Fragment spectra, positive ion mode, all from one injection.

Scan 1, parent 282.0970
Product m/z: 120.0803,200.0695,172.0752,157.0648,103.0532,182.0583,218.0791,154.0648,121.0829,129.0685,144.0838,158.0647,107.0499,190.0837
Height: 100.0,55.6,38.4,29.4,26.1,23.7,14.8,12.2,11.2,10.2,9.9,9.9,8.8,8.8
ann: -,C12H10NO2+,C11H10NO+,C11H9O+,C8H7+,C9H10O4+•,-,C11H8N+,-,-,-,-,C7H7O+,-
Call: C13H16NO6+; most likely C13H15NO6 as [M+H]+. No structure assigned. Likely class: Carboxylic acids and derivatives. RT = 4.8 min.
Ranked candidates for C13H15NO6 [M+H]+: O=C(O)CC(O)C(=O)NC(Cc1ccccc1)C(=O)O (in silico) 0.13; O=C(CC(O)C(=O)O)NC(Cc1ccccc1)C(=O)O (in silico) 0.07; none of these 0.80

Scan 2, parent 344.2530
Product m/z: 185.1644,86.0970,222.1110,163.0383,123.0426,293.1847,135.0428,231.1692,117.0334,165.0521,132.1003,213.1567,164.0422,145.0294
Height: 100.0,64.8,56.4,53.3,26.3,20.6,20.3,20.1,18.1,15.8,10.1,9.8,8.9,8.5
ann: C10H21N2O+,C5H12N+,-,C9H7O3+,C5H5N3O+•,-,-,C11H23N2O3+,C8H5O+,-,-,-,-,C9H5O2+
Call: C17H34N3O4+; most likely C17H33N3O4 as [M+H]+. No structure assigned. Likely class: Polypeptides. RT = 5.0 min

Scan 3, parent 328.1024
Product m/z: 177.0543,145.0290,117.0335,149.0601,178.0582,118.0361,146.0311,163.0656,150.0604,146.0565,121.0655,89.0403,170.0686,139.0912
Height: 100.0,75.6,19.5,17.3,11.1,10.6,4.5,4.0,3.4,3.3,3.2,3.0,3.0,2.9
ann: C10H9O3+,C9H5O2+,C8H5O+,C9H9O2+,-,-,-,-,-,-,-,-,-,-
Call: Level 3: C14H14O8 | [M+NH4]+ | feruloyl malate or isomer | COc1cc(C=CC(=O)OC(CC(=O)O)C(=O)O)ccc1O. RT = 5.1 min

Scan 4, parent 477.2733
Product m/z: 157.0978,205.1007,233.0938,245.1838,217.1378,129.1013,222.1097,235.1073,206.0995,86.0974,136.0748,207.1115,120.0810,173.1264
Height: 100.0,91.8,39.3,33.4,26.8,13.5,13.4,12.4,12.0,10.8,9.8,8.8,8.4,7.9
ann: C7H13N2O2+,-,-,-,C10H21N2OS+,-,-,C12H15N2O3+,C12H16NS+,C5H12N+,C8H10NO+,C11H15N2O2+,-,-
Call: C21H41N4O6S+; most likely C21H40N4O6S as [M+H]+. No structure assigned. Likely class: Carboxylic acids and derivatives. RT = 5.3 min

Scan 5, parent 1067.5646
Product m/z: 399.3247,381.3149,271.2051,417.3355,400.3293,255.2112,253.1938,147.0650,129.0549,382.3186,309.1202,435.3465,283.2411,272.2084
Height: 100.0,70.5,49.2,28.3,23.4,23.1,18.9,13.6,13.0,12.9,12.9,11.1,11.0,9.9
ann: C27H43O2+,C27H41O+,C19H27O+,C27H45O3+,-,C19H27+,C19H25+,C6H11O4+,C6H9O3+,-,C12H21O9+,C27H47O4+,C21H31+,-
Call: C51H87O23+; most likely C51H86O23 as [M+H]+. No structure assigned. Likely class: Steroids and steroid derivatives. RT = 5.8 min.
Ranked candidates for C51H86O23 [M+H]+: CC(CCC(O)C(C)C1C(O)CC2C3CC=C4CC(OC5OC(CO)C(OC6OC(CO)C(O)C(O)C6O)C(O)C5OC5OC(C)C(O)C(O)C5O)CCC4(C)C3CCC21C)COC1OC(CO)C(O)C(O)C1O (in silico) 0.12; CC(CCC(O)C(C)C1C(O)CC2C3CC=C4CC(OC5OC(CO)C(O)C(OC6OC(CO)C(O)C(O)C6O)C5OC5OC(C)C(O)C(O)C5O)CCC4(C)C3CCC21C)COC1OC(CO)C(O)C(O)C1O (in silico) 0.09; none of these 0.79

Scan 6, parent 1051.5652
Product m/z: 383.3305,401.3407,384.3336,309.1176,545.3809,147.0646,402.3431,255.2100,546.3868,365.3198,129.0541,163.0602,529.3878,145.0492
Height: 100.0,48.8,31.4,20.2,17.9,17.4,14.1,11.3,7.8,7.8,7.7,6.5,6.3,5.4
ann: C27H43O+,C27H45O2+,-,C12H21O9+,-,C6H11O4+,-,C19H27+,-,C27H41+,C6H9O3+,C6H11O5+,-,C6H9O4+
Call: The ion is C51H87O22+. Likely class: Steroids and steroid derivatives. RT = 6.0 min

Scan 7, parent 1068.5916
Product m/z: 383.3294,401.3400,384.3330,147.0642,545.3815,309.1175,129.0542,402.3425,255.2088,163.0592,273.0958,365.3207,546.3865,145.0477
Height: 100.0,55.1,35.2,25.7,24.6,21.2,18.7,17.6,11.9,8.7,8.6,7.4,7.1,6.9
ann: C27H43O+,C27H45O2+,-,C6H11O4+,-,C12H21O9+,C6H9O3+,-,C19H27+,C6H11O5+,C12H17O7+,C27H41+,-,-
Call: C51H90NO22+; most likely C51H86O22 as [M+NH4]+. No structure assigned. Likely class: Steroids and steroid derivatives. RT = 6.0 min

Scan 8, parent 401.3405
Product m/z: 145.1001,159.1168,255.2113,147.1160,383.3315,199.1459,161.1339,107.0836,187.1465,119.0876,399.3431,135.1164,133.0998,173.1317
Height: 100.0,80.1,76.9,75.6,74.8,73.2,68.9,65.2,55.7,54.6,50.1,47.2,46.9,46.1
ann: C11H13+,C12H15+,C19H27+,C11H15+,C27H43O+,-,-,-,-,-,-,C10H15+,-,C13H17+
Call: The ion is best explained as C27H45O2+. Co-elutes with scan 6, which gives this ion as a fragment: possibly formed in the source. RT = 6.0 min

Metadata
Organism or sample type: Solanum tuberosum
MS platform: maXis Impact
Preparation in this study: Potato samples processed by six cooking methods, extracted, 5 ul injected on C18 reversed-phase UHPLC, Bruker maXis Impact, positive-mode LC-MS/MS.
This injection: method: C18 reversed-phase, positive polarity, maXis Impact; treatment: Microwaved; flesh color: White; material: potato tuber; strain: Russet Burbank
Title: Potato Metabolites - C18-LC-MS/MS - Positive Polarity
